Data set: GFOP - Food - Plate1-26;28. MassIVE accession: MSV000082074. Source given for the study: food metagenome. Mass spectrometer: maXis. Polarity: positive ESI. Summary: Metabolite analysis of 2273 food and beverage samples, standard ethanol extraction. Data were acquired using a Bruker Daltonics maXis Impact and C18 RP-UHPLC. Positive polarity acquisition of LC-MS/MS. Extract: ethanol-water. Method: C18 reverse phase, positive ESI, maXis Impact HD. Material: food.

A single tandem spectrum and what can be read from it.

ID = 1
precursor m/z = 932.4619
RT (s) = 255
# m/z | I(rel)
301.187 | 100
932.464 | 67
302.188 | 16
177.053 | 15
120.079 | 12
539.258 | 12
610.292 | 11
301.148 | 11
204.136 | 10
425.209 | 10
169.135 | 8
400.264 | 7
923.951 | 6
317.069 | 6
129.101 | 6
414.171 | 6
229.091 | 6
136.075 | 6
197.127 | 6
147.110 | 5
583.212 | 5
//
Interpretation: Not annotated.
